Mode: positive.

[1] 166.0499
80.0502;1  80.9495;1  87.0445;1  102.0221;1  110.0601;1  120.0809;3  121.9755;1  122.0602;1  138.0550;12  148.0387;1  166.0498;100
Composition C8H8NO3+; not identified further. (p = 1.00). Collision energy 27.5.
Peak formulas, by exact mass: m/z 166.0498 precursor; m/z 148.0387 C8H6NO2+ (H2O lost); m/z 138.0550 C7H8NO2+ (CO lost); m/z 122.0602 C7H8NO+ (CO2 lost); m/z 110.0601 C6H8NO+ (C2O2 lost); m/z 80.0502 C5H6N+ (C3H2O3 lost)

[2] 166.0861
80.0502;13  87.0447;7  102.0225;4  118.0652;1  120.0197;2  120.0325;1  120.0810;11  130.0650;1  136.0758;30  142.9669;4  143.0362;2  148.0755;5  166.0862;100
Composition C9H12NO2+; not identified further. (p = 1.00). Collision energy 27.5.
Peak formulas, by exact mass: m/z 166.0862 precursor; m/z 148.0755 C9H10NO+ (H2O lost); m/z 136.0758 C8H10NO+ (CH2O lost); m/z 130.0650 C9H8N+ (2 H2O lost); m/z 120.0810 C8H10N+ (CH2O2 lost); m/z 118.0652 C8H8N+ (CH4O2 lost); m/z 87.0447 C4H7O2+ (C5H5N lost); m/z 80.0502 C5H6N+ (C4H6O2 lost)

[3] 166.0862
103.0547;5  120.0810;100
Putatively Phenylalanine (C9H11NO2, [M+H]+): NC(Cc1ccccc1)C(=O)O. Belongs to Carboxylic acids and derivatives. Collision energy 27.5.
Peak formulas, by exact mass: m/z 120.0810 C8H10N+ (CH2O2 lost); m/z 103.0547 C8H7+ (CH5NO2 lost)

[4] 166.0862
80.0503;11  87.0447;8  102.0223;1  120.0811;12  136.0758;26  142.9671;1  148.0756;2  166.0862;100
Composition C9H12NO2+; not identified further. (p = 1.00). Collision energy 27.5.
Peak formulas, by exact mass: m/z 166.0862 precursor; m/z 148.0756 C9H10NO+ (H2O lost); m/z 136.0758 C8H10NO+ (CH2O lost); m/z 120.0811 C8H10N+ (CH2O2 lost); m/z 87.0447 C4H7O2+ (C5H5N lost); m/z 80.0503 C5H6N+ (C4H6O2 lost)

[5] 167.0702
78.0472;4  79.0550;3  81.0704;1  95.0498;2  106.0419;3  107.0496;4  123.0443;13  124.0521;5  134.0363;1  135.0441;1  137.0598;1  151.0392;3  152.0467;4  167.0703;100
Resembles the [M+H]+ spectrum of 4-Allylpyrocatechol (C=CCc1ccc(O)c(O)c1, m/z 151.0754); the precursor differs by +O. Formula C9H10O3, [M+H]+. Most simply an extra oxygen (hydroxylated or oxidized form), position undetermined. The link is tentative. Collision energy 27.5.
Peak formulas, by exact mass: m/z 167.0703 precursor; m/z 152.0467 C8H8O3+•; m/z 151.0392 C8H7O3+ (CH4 lost); m/z 135.0441 C8H7O2+ (CH4O lost); m/z 124.0521 C7H8O2+•; m/z 123.0443 C7H7O2+ (C2H4O lost); m/z 107.0496 C7H7O+ (C2H4O2 lost); m/z 106.0419 C7H6O+•; m/z 95.0498 C6H7O+ (C3H4O2 lost); m/z 79.0550 C6H7+ (C3H4O3 lost)

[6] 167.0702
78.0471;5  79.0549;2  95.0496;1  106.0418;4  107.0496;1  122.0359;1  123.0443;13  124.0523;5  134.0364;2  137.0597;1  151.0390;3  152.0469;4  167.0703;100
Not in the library, but it fragments like 4-Allylpyrocatechol (C=CCc1ccc(O)c(O)c1) offset by +15.9949 = +O. Formula C9H10O3, [M+H]+. Suggests an extra oxygen (hydroxylated or oxidized form). The link is tentative. Collision energy 27.5.
Peak formulas, by exact mass: m/z 167.0703 precursor; m/z 152.0469 C8H8O3+•; m/z 151.0390 C8H7O3+ (CH4 lost); m/z 134.0364 C8H6O2+•; m/z 124.0523 C7H8O2+•; m/z 123.0443 C7H7O2+ (C2H4O lost); m/z 107.0496 C7H7O+ (C2H4O2 lost); m/z 106.0418 C7H6O+•; m/z 95.0496 C6H7O+ (C3H4O2 lost); m/z 79.0549 C6H7+ (C3H4O3 lost)

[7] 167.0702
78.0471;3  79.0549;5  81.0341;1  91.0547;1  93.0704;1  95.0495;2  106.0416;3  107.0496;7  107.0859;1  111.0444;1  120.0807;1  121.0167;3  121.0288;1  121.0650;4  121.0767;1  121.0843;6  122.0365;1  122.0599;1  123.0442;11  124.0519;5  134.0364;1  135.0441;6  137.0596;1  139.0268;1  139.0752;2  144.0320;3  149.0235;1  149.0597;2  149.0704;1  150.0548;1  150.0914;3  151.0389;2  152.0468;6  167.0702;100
Composition C9H11O3+; not identified further. (p = 1.00). Collision energy 27.5.
Peak formulas, by exact mass: m/z 167.0702 precursor; m/z 152.0468 C8H8O3+•; m/z 151.0389 C8H7O3+ (CH4 lost); m/z 149.0597 C9H9O2+ (H2O lost); m/z 139.0752 C8H11O2+ (CO lost); m/z 137.0596 C8H9O2+ (CH2O lost); m/z 135.0441 C8H7O2+ (CH4O lost); m/z 134.0364 C8H6O2+•; m/z 124.0519 C7H8O2+•; m/z 123.0442 C7H7O2+ (C2H4O lost); m/z 121.0650 C8H9O+ (CH2O2 lost); m/z 121.0288 C7H5O2+ (C2H6O lost); m/z 111.0444 C6H7O2+ (C3H4O lost); m/z 107.0496 C7H7O+ (C2H4O2 lost); m/z 106.0416 C7H6O+•; m/z 95.0495 C6H7O+ (C3H4O2 lost); m/z 93.0704 C7H9+ (C2H2O3 lost); m/z 91.0547 C7H7+ (C2H4O3 lost); m/z 81.0341 C5H5O+ (C4H6O2 lost); m/z 79.0549 C6H7+ (C3H4O3 lost); m/z 78.0471 C6H6+•

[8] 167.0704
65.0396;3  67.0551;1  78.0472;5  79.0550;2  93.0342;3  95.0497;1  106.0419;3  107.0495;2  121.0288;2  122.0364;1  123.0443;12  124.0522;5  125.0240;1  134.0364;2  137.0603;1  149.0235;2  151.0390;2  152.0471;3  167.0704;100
Composition C9H11O3+; not identified further. (p = 1.00). Collision energy 27.5.
Peak formulas, by exact mass: m/z 167.0704 precursor; m/z 152.0471 C8H8O3+•; m/z 151.0390 C8H7O3+ (CH4 lost); m/z 137.0603 C8H9O2+ (CH2O lost); m/z 134.0364 C8H6O2+•; m/z 125.0240 C6H5O3+ (C3H6 lost); m/z 124.0522 C7H8O2+•; m/z 123.0443 C7H7O2+ (C2H4O lost); m/z 121.0288 C7H5O2+ (C2H6O lost); m/z 107.0495 C7H7O+ (C2H4O2 lost); m/z 106.0419 C7H6O+•; m/z 95.0497 C6H7O+ (C3H4O2 lost); m/z 93.0342 C6H5O+ (C3H6O2 lost); m/z 79.0550 C6H7+ (C3H4O3 lost); m/z 78.0472 C6H6+•; m/z 67.0551 C5H7+ (C4H4O3 lost); m/z 65.0396 C5H5+ (C4H6O3 lost)
Chance of each structure for C9H12O4 [M+H-H2O]+: 29% COc1cc(CO)cc(OC)c1O; 71% something else

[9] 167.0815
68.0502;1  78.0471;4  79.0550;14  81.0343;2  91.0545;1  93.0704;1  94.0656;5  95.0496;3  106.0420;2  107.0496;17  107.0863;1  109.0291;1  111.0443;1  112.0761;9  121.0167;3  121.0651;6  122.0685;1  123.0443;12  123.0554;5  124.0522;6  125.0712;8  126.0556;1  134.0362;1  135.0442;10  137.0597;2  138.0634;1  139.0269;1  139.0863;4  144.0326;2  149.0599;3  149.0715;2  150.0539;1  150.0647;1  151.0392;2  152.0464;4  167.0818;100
Composition C8H11N2O2+; not identified further. (p = 0.99). Collision energy 27.5.
Peak formulas, by exact mass: m/z 167.0818 precursor; m/z 149.0715 C8H9N2O+ (H2O lost); m/z 139.0863 C7H11N2O+ (CO lost); m/z 125.0712 C6H9N2O+ (C2H2O lost); m/z 124.0522 C7H8O2+•; m/z 123.0554 C6H7N2O+ (C2H4O lost); m/z 123.0443 C7H7O2+ (CH4N2 lost); m/z 112.0761 C6H10NO+ (C2HNO lost); m/z 111.0443 C6H7O2+ (C2H4N2 lost); m/z 109.0291 C6H5O2+ (C2H6N2 lost); m/z 107.0496 C7H7O+ (CH4N2O lost); m/z 106.0420 C7H6O+•; m/z 95.0496 C6H7O+ (C2H4N2O lost); m/z 94.0656 C6H8N+ (C2H3NO2 lost); m/z 93.0704 C7H9+ (CH2N2O2 lost); m/z 91.0545 C7H7+ (CH4N2O2 lost); m/z 81.0343 C5H5O+ (C3H6N2O lost); m/z 79.0550 C6H7+ (C2H4N2O2 lost); m/z 78.0471 C6H6+•; m/z 68.0502 C4H6N+ (C4H5NO2 lost)

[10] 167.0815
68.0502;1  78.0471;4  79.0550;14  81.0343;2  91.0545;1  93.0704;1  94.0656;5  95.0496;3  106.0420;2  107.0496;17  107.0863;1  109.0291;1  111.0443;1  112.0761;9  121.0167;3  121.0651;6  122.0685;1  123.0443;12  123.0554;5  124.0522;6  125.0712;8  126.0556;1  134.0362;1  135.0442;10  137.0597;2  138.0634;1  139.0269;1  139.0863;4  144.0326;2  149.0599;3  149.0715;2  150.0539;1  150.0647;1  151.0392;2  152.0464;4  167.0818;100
Composition C8H11N2O2+; not identified further. (p = 0.99). Collision energy 27.5.
Peak formulas, by exact mass: m/z 167.0818 precursor; m/z 149.0715 C8H9N2O+ (H2O lost); m/z 139.0863 C7H11N2O+ (CO lost); m/z 125.0712 C6H9N2O+ (C2H2O lost); m/z 124.0522 C7H8O2+•; m/z 123.0554 C6H7N2O+ (C2H4O lost); m/z 123.0443 C7H7O2+ (CH4N2 lost); m/z 112.0761 C6H10NO+ (C2HNO lost); m/z 111.0443 C6H7O2+ (C2H4N2 lost); m/z 109.0291 C6H5O2+ (C2H6N2 lost); m/z 107.0496 C7H7O+ (CH4N2O lost); m/z 106.0420 C7H6O+•; m/z 95.0496 C6H7O+ (C2H4N2O lost); m/z 94.0656 C6H8N+ (C2H3NO2 lost); m/z 93.0704 C7H9+ (CH2N2O2 lost); m/z 91.0545 C7H7+ (CH4N2O2 lost); m/z 81.0343 C5H5O+ (C3H6N2O lost); m/z 79.0550 C6H7+ (C2H4N2O2 lost); m/z 78.0471 C6H6+•; m/z 68.0502 C4H6N+ (C4H5NO2 lost)

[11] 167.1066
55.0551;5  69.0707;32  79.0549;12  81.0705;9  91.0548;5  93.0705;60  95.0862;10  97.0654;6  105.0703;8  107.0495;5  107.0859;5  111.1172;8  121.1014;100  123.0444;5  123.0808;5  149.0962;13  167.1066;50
Ion C10H15O2+, likely [M+H]+ of C10H14O2; structure open. (p = 0.96). Collision energy 27.5.
Peak formulas, by exact mass: m/z 167.1066 precursor; m/z 149.0962 C10H13O+ (H2O lost); m/z 123.0808 C8H11O+ (C2H4O lost); m/z 123.0444 C7H7O2+ (C3H8 lost); m/z 121.1014 C9H13+ (CH2O2 lost); m/z 111.1172 C8H15+ (C2O2 lost); m/z 107.0859 C8H11+ (C2H4O2 lost); m/z 107.0495 C7H7O+ (C3H8O lost); m/z 105.0703 C8H9+ (C2H6O2 lost); m/z 97.0654 C6H9O+ (C4H6O lost); m/z 95.0862 C7H11+ (C3H4O2 lost); m/z 93.0705 C7H9+ (C3H6O2 lost); m/z 91.0548 C7H7+ (C3H8O2 lost); m/z 81.0705 C6H9+ (C4H6O2 lost); m/z 79.0549 C6H7+ (C4H8O2 lost); m/z 69.0707 C5H9+ (C5H6O2 lost); m/z 55.0551 C4H7+ (C6H8O2 lost)
Chance of each structure for C10H14O2 [M+H]+: 8% Nepetalactone, CC1=COC(=O)C2C(C)CCC12; 8% 3-propan-2-ylidene-5-prop-1-en-2-yloxolan-2-one, C=C(C)C1CC(=C(C)C)C(=O)O1; 4% Mintlactone, CC1=C2CCC(C)CC2OC1=O; 4% 2,4-dimethyl-3-(2-methylprop-1-enyl)-2H-furan-5-one, CC(C)=CC1=C(C)C(=O)OC1C; 76% something else

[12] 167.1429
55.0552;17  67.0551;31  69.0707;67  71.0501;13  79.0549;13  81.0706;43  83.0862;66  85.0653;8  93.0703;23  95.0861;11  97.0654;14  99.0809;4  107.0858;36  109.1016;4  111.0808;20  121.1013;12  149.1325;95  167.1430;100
Composition C11H19O+; not identified further. (p = 1.00). Collision energy 27.5.
Peak formulas, by exact mass: m/z 167.1430 precursor; m/z 149.1325 C11H17+ (H2O lost); m/z 121.1013 C9H13+ (C2H6O lost); m/z 111.0808 C7H11O+ (C4H8 lost); m/z 109.1016 C8H13+ (C3H6O lost); m/z 107.0858 C8H11+ (C3H8O lost); m/z 99.0809 C6H11O+ (C5H8 lost); m/z 97.0654 C6H9O+ (C5H10 lost); m/z 95.0861 C7H11+ (C4H8O lost); m/z 93.0703 C7H9+ (C4H10O lost); m/z 85.0653 C5H9O+ (C6H10 lost); m/z 83.0862 C6H11+ (C5H8O lost); m/z 81.0706 C6H9+ (C5H10O lost); m/z 79.0549 C6H7+ (C5H12O lost); m/z 71.0501 C4H7O+ (C7H12 lost); m/z 69.0707 C5H9+ (C6H10O lost); m/z 67.0551 C5H7+ (C6H12O lost); m/z 55.0552 C4H7+ (C7H12O lost)

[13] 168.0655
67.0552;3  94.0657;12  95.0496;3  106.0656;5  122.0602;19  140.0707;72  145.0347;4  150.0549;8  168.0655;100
Ion C8H10NO3+, likely [M+H]+ of C8H9NO3; structure open. (p = 0.95). Collision energy 27.5.
Peak formulas, by exact mass: m/z 168.0655 precursor; m/z 150.0549 C8H8NO2+ (H2O lost); m/z 140.0707 C7H10NO2+ (CO lost); m/z 122.0602 C7H8NO+ (CH2O2 lost); m/z 106.0656 C7H8N+ (CH2O3 lost); m/z 95.0496 C6H7O+ (C2H3NO2 lost); m/z 94.0657 C6H8N+ (C2H2O3 lost); m/z 67.0552 C5H7+ (C3H3NO3 lost)

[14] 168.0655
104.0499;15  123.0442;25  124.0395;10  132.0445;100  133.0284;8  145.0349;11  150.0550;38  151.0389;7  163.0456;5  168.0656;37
Ion C8H10NO3+, likely [M+H]+ of C8H9NO3; structure open. (p = 0.75). Collision energy 27.5.
Peak formulas, by exact mass: m/z 168.0656 precursor; m/z 151.0389 C8H7O3+ (NH3 lost); m/z 150.0550 C8H8NO2+ (H2O lost); m/z 133.0284 C8H5O2+ (H2O + NH3 lost); m/z 132.0445 C8H6NO+ (2 H2O lost); m/z 124.0395 C6H6NO2+ (C2H4O lost); m/z 123.0442 C7H7O2+ (CH3NO lost); m/z 104.0499 C7H6N+ (CH2O2 + H2O lost)
Chance of each structure for C8H9NO3 [M+H]+: 20% 2-Amino-1-(3,4-dihydroxyphenyl)ethanone, NCC(=O)c1ccc(O)c(O)c1; 4% Glycin, O=C(O)CNc1ccc(O)cc1; 3% 3,5,6-trihydroxyindoline, Oc1cc2c(cc1O)C(O)CN2; 73% something else

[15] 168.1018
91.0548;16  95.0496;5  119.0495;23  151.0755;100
Composition C9H14NO2+; not identified further. Class: Phenols. (p = 1.00). Collision energy 27.5.
Peak formulas, by exact mass: m/z 151.0755 C9H11O2+ (NH3 lost); m/z 119.0495 C8H7O+ (CH7NO lost); m/z 95.0496 C6H7O+ (C3H7NO lost); m/z 91.0548 C7H7+ (C2H7NO2 lost)

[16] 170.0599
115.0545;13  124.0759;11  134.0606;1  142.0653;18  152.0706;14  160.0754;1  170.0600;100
Composition C11H8NO+; not identified further. (p = 0.98). Collision energy 27.5.
Peak formulas, by exact mass: m/z 170.0600 precursor; m/z 142.0653 C10H8N+ (CO lost); m/z 115.0545 C9H7+ (C2HNO lost)
Chance of each structure for C11H9NO2 [M+H-H2O]+: 35% 3-amino-2-naphthoic acid, Nc1cc2ccccc2cc1C(=O)O; 7% Indoleacrylic acid, O=C(O)C=Cc1c[nH]c2ccccc12; 58% something else

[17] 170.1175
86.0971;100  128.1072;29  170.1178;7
Ion C9H16NO2+, likely [M+H]+ of C9H15NO2; structure open. (p = 0.95). Collision energy 27.5.
Peak formulas, by exact mass: m/z 170.1178 precursor; m/z 128.1072 C7H14NO+ (C2H2O lost); m/z 86.0971 C5H12N+ (C4H4O2 lost)
Chance of each structure for C9H17NO3 [M+H-H2O]+: 10% methyl (2S)-2-acetamido-4-methylpentanoate, COC(=O)C(CC(C)C)NC(C)=O; 90% something else

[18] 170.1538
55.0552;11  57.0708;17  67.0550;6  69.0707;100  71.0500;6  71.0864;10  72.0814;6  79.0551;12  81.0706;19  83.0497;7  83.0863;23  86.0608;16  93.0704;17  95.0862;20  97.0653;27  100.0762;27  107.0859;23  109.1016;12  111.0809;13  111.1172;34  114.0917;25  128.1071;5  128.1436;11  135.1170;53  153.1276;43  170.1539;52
Composition C10H20NO+; not identified further. (p = 1.00). Collision energy 27.5.
Peak formulas, by exact mass: m/z 170.1539 precursor; m/z 153.1276 C10H17O+ (NH3 lost); m/z 135.1170 C10H15+ (H2O + NH3 lost); m/z 128.1436 C8H18N+ (C2H2O lost); m/z 128.1071 C7H14NO+ (C3H6 lost); m/z 114.0917 C6H12NO+ (C4H8 lost); m/z 111.1172 C8H15+ (C2H5NO lost); m/z 111.0809 C7H11O+ (C3H9N lost); m/z 109.1016 C8H13+ (C2H7NO lost); m/z 107.0859 C8H11+ (C2H9NO lost); m/z 100.0762 C5H10NO+ (C5H10 lost); m/z 97.0653 C6H9O+ (C4H11N lost); m/z 95.0862 C7H11+ (C3H9NO lost); m/z 93.0704 C7H9+ (C3H11NO lost); m/z 86.0608 C4H8NO+ (C6H12 lost); m/z 83.0863 C6H11+ (C4H9NO lost); m/z 83.0497 C5H7O+ (C5H13N lost); m/z 81.0706 C6H9+ (C4H11NO lost); m/z 79.0551 C6H7+ (C4H13NO lost); m/z 72.0814 C4H10N+ (C6H10O lost); m/z 71.0864 C5H11+ (C5H9NO lost); m/z 71.0500 C4H7O+ (C6H13N lost); m/z 69.0707 C5H9+ (C5H11NO lost); m/z 67.0550 C5H7+ (C5H13NO lost); m/z 57.0708 C4H9+ (C6H11NO lost); m/z 55.0552 C4H7+ (C6H13NO lost)

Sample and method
Organism listed for the study: Coptis chinensis
Acquired on: Q Exactive
Data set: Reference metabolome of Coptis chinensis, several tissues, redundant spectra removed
